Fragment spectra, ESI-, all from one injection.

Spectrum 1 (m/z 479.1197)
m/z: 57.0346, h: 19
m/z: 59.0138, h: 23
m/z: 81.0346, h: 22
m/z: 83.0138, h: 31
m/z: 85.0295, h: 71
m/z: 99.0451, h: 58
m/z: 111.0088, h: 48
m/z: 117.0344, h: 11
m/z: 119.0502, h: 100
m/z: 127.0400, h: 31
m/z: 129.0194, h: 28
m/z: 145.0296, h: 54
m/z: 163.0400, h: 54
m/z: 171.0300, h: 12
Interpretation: C22H23O12-; most likely C22H24O12 as [M-H]-. No structure assigned. Collision energy 27.5.
Annotated peaks: 57.0346 = C3H5O- | 59.0138 = C2H3O2- | 81.0346 = C5H5O- | 83.0138 = C4H3O2- | 85.0295 = C4H5O2- | 99.0451 = C5H7O2- | 111.0088 = C5H3O3- | 117.0344 = C8H5O- | 119.0502 = C8H7O- | 127.0400 = C6H7O3- | 129.0194 = C5H5O4- | 145.0296 = C9H5O2- | 163.0400 = C9H7O3- | 171.0300 = C7H7O5-

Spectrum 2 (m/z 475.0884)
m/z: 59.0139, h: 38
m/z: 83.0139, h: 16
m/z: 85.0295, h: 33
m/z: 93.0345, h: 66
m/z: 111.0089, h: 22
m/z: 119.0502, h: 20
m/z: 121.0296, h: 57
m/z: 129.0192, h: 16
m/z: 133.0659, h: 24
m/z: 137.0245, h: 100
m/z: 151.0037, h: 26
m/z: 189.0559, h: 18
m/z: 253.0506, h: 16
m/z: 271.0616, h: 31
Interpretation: C22H19O12-; most likely C22H20O12 as [M-H]-. No structure assigned. Collision energy 27.5.
Annotated peaks: 59.0139 = C2H3O2- | 83.0139 = C4H3O2- | 85.0295 = C4H5O2- | 93.0345 = C6H5O- | 111.0089 = C5H3O3- | 119.0502 = C8H7O- | 121.0296 = C7H5O2- | 129.0192 = C5H5O4- | 133.0659 = C9H9O- | 137.0245 = C7H5O3- | 189.0559 = C11H9O3- | 253.0506 = C15H9O4- | 271.0616 = C15H11O5-

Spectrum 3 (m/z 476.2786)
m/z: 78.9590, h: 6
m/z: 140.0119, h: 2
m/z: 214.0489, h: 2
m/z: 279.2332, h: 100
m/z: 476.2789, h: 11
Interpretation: C23H43NO7P-; most likely C23H44NO7P as [M-H]-. No structure assigned. Likely class: Glycerophospholipids. Collision energy 27.5.
Annotated peaks: 78.9590 = O3P- | 279.2332 = C18H31O2- | 476.2789 = precursor

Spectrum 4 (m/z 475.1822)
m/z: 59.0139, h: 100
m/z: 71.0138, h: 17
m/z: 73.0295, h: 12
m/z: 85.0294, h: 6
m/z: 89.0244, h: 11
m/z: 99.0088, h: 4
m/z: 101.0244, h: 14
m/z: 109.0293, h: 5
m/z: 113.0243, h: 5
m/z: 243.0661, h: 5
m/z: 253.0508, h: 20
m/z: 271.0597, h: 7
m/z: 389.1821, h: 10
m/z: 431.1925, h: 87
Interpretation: C21H31O12-; most likely C21H32O12 as [M-H]-. No structure assigned. Collision energy 27.5.
Annotated peaks: 59.0139 = C2H3O2- | 71.0138 = C3H3O2- | 73.0295 = C3H5O2- | 85.0294 = C4H5O2- | 89.0244 = C3H5O3- | 99.0088 = C4H3O3- | 101.0244 = C4H5O3- | 109.0293 = C6H5O2- | 113.0243 = C5H5O3- | 243.0661 = C14H11O4- | 253.0508 = C15H9O4- | 389.1821 = C18H29O9- | 431.1925 = C20H31O10-

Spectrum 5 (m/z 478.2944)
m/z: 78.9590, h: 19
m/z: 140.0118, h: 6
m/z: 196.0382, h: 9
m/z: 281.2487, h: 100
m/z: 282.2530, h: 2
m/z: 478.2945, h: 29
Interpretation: lysophosphatidylethanolamine; LPE 18:1; C23H46NO7P; [M-H]-. Collision energy 27.5.
Annotated peaks: 78.9590 = O3P- | 140.0118 = C2H7NO4P- | 196.0382 = C5H11NO5P- | 281.2487 = C18H33O2- | 478.2945 = precursor

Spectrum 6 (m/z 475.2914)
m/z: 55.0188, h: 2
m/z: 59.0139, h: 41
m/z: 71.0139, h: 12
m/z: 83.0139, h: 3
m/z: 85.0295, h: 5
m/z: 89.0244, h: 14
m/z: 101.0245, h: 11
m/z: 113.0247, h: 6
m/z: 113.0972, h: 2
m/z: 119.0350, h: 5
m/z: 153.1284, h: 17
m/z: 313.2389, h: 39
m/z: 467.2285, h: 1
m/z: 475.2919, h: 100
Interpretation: C24H43O9-; most likely C24H44O9 as [M-H]-. No structure assigned. Likely class: Fatty Acyls. Collision energy 27.5.
Annotated peaks: 55.0188 = C3H3O- | 59.0139 = C2H3O2- | 71.0139 = C3H3O2- | 83.0139 = C4H3O2- | 85.0295 = C4H5O2- | 89.0244 = C3H5O3- | 101.0245 = C4H5O3- | 113.0247 = C5H5O3- | 113.0972 = C7H13O- | 119.0350 = C4H7O4- | 153.1284 = C10H17O- | 313.2389 = C18H33O4- | 475.2919 = precursor
Ranked candidates for C24H44O9 [M-H]-: CCCCCC(OC1OC(CO)C(O)C(O)C1O)C(O)CC=CCCCCCCCC(=O)O (in silico) 0.11 | not listed 0.89

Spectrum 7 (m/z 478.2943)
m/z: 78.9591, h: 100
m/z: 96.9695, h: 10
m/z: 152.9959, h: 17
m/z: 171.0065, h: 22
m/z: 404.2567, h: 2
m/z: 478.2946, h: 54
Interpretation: C23H45NO7P-; most likely C23H46NO7P as [M-H]-. No structure assigned. Collision energy 27.5.
Annotated peaks: 78.9591 = O3P- | 96.9695 = H2O4P- | 152.9959 = C3H6O5P- | 171.0065 = C3H8O6P- | 478.2946 = precursor
Ranked candidates for C23H46NO7P [M-H]-: GP-NAE 18:1, CCCCCCCCC=CCCCCCCCC(=O)NCCOP(=O)(O)OCC(O)CO 0.49 | CCCCCCCCC=CCCCCCCCC(=O)C(CN)OP(=O)(O)OCC(O)CO 0.08 | not listed 0.43

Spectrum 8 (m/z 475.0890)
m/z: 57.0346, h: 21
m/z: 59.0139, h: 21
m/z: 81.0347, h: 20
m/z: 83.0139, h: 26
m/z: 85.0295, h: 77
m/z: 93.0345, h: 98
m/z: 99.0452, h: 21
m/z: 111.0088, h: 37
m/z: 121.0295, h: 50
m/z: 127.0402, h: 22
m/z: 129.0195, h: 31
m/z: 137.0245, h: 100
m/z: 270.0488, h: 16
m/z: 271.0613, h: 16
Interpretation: C22H19O12-; most likely C22H20O12 as [M-H]-. No structure assigned. Collision energy 27.5.
Annotated peaks: 57.0346 = C3H5O- | 59.0139 = C2H3O2- | 81.0347 = C5H5O- | 83.0139 = C4H3O2- | 85.0295 = C4H5O2- | 93.0345 = C6H5O- | 99.0452 = C5H7O2- | 111.0088 = C5H3O3- | 121.0295 = C7H5O2- | 127.0402 = C6H7O3- | 129.0195 = C5H5O4- | 137.0245 = C7H5O3- | 271.0613 = C15H11O5-

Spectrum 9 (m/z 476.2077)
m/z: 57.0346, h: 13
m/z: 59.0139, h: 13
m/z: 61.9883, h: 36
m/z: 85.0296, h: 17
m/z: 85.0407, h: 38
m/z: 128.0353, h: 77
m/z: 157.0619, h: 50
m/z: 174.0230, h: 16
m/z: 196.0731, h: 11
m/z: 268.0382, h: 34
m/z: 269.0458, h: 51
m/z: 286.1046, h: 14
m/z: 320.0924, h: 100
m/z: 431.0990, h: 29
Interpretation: Ion formula C20H34N3O8S-; adduct and structure open. Likely class: Carboxylic acids and derivatives. Collision energy 27.5.
Annotated peaks: 57.0346 = C3H5O- | 59.0139 = C2H3O2- | 85.0296 = C4H5O2- | 85.0407 = C3H5N2O- | 128.0353 = C5H6NO3- | 157.0619 = C6H9N2O3- | 174.0230 = C6H8NO3S- | 196.0731 = C8H10N3O3- | 286.1046 = C11H16N3O6- | 320.0924 = C11H18N3O6S-

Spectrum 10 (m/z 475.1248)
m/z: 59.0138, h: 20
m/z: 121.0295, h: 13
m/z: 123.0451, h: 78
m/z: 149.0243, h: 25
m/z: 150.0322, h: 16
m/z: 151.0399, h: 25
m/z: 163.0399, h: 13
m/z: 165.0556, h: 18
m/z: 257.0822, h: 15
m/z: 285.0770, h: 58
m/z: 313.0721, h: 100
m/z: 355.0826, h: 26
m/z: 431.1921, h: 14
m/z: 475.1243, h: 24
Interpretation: Ion formula C23H23O11-; adduct and structure open. Collision energy 27.5.
Annotated peaks: 59.0138 = C2H3O2- | 121.0295 = C7H5O2- | 123.0451 = C7H7O2- | 149.0243 = C8H5O3- | 150.0322 = C8H6O3-• | 151.0399 = C8H7O3- | 163.0399 = C9H7O3- | 165.0556 = C9H9O3- | 257.0822 = C15H13O4- | 285.0770 = C16H13O5- | 313.0721 = C17H13O6- | 355.0826 = C19H15O7- | 475.1243 = precursor

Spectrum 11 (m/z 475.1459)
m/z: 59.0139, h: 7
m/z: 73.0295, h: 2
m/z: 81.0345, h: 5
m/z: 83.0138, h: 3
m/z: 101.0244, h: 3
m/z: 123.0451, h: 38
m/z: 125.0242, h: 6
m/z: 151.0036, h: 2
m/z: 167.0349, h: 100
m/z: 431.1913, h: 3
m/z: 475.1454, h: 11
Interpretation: Ion formula C20H27O13-; adduct and structure open. Likely class: Organooxygen compounds. Collision energy 27.5.
Annotated peaks: 59.0139 = C2H3O2- | 81.0345 = C5H5O- | 123.0451 = C7H7O2- | 125.0242 = C6H5O3- | 167.0349 = C8H7O4- | 475.1454 = precursor

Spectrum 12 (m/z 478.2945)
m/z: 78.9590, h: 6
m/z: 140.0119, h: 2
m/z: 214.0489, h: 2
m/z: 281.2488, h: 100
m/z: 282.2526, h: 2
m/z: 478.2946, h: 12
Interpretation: [M-H]- of LPE 18:1, C23H46NO7P (rule-based lipid annotation). Collision energy 27.5.
Annotated peaks: 78.9590 = O3P- | 281.2488 = C18H33O2- | 478.2946 = precursor

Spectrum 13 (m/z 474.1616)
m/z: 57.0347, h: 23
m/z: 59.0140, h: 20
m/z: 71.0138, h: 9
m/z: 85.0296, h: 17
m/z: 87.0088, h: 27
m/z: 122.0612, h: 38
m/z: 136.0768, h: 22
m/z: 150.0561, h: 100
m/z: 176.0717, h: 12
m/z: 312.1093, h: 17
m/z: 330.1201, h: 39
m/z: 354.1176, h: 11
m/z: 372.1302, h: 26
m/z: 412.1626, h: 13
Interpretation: Ion formula C20H28NO12-; adduct and structure open. Collision energy 27.5.
Annotated peaks: 57.0347 = C3H5O- | 59.0140 = C2H3O2- | 71.0138 = C3H3O2- | 85.0296 = C4H5O2- | 87.0088 = C3H3O3- | 122.0612 = C7H8NO- | 136.0768 = C8H10NO- | 150.0561 = C8H8NO2- | 176.0717 = C10H10NO2- | 312.1093 = C14H18NO7- | 330.1201 = C14H20NO8- | 354.1176 = C16H20NO8- | 372.1302 = C16H22NO9-

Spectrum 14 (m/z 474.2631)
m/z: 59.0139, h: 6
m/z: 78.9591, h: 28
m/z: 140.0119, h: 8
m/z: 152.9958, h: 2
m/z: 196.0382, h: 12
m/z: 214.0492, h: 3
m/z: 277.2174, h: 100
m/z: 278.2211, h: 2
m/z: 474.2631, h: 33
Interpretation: lysophosphatidylethanolamine; LPE 18:3; C23H42NO7P; [M-H]-. The chain is known only by its carbons and double bonds. Collision energy 27.5.
Annotated peaks: 59.0139 = C2H3O2- | 78.9591 = O3P- | 140.0119 = C2H7NO4P- | 196.0382 = C5H11NO5P- | 277.2174 = C18H29O2- | 474.2631 = precursor

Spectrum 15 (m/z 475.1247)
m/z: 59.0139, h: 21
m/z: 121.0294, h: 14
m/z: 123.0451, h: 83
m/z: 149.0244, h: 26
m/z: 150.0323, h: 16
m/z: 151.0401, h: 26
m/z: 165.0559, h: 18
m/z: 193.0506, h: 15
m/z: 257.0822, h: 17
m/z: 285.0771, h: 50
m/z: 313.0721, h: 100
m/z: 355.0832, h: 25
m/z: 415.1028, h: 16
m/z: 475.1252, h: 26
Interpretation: Ion formula C23H23O11-; adduct and structure open. Collision energy 27.5.
Annotated peaks: 59.0139 = C2H3O2- | 121.0294 = C7H5O2- | 123.0451 = C7H7O2- | 149.0244 = C8H5O3- | 150.0323 = C8H6O3-• | 151.0401 = C8H7O3- | 165.0559 = C9H9O3- | 193.0506 = C10H9O4- | 257.0822 = C15H13O4- | 285.0771 = C16H13O5- | 313.0721 = C17H13O6- | 355.0832 = C19H15O7- | 415.1028 = C21H19O9- | 475.1252 = precursor

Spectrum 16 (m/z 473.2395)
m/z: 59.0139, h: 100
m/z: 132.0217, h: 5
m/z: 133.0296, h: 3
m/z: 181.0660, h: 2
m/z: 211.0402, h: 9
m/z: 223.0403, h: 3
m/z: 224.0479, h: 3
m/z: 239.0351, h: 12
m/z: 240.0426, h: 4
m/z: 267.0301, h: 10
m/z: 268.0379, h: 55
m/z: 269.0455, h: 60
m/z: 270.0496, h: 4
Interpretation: Unassigned. Collision energy 27.5.

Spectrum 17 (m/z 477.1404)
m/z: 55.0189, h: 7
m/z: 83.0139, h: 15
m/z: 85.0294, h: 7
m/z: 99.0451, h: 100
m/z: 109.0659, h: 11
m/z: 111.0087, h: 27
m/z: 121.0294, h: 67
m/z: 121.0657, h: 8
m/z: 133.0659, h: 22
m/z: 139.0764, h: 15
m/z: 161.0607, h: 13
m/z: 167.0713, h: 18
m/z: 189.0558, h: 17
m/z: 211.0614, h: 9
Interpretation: Ion formula C23H25O11-; adduct and structure open. Collision energy 27.5.
Annotated peaks: 55.0189 = C3H3O- | 83.0139 = C4H3O2- | 85.0294 = C4H5O2- | 99.0451 = C5H7O2- | 109.0659 = C7H9O- | 111.0087 = C5H3O3- | 121.0294 = C7H5O2- | 121.0657 = C8H9O- | 133.0659 = C9H9O- | 139.0764 = C8H11O2- | 161.0607 = C10H9O2- | 167.0713 = C9H11O3- | 189.0558 = C11H9O3- | 211.0614 = C10H11O5-

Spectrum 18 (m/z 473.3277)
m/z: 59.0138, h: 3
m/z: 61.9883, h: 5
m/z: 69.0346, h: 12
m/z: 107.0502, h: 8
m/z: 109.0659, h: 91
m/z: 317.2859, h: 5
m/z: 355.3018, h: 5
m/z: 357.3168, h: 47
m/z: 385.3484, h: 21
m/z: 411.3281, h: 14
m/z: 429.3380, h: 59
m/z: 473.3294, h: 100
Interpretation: C29H45O5-; most likely C29H46O5 as [M-H]-. No structure assigned. Collision energy 27.5.
Annotated peaks: 69.0346 = C4H5O- | 107.0502 = C7H7O- | 109.0659 = C7H9O- | 317.2859 = C22H37O- | 357.3168 = C25H41O- | 385.3484 = C27H45O- | 429.3380 = C28H45O3- | 473.3294 = precursor

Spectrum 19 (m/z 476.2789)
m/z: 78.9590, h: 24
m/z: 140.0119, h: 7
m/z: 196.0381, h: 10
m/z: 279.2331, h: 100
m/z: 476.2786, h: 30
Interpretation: Lipid: LPE 18:2 (C23H44NO7P, [M-H]-). The chain is known only by its carbons and double bonds. Collision energy 27.5.
Annotated peaks: 78.9590 = O3P- | 140.0119 = C2H7NO4P- | 196.0381 = C5H11NO5P- | 279.2331 = C18H31O2- | 476.2786 = precursor

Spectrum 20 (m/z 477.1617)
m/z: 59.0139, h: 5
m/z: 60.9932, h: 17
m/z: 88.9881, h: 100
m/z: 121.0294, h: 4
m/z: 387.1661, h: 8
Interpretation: Ion formula C20H29O13-; adduct and structure open. Collision energy 27.5.
Annotated peaks: 59.0139 = C2H3O2- | 60.9932 = CHO3- | 88.9881 = C2HO4- | 387.1661 = C18H27O9-

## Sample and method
Source given for the study: Glycine max
Mass spectrometer: Q Exactive
Title: Reference metabolome of Glycine max, several tissues, redundant spectra removed
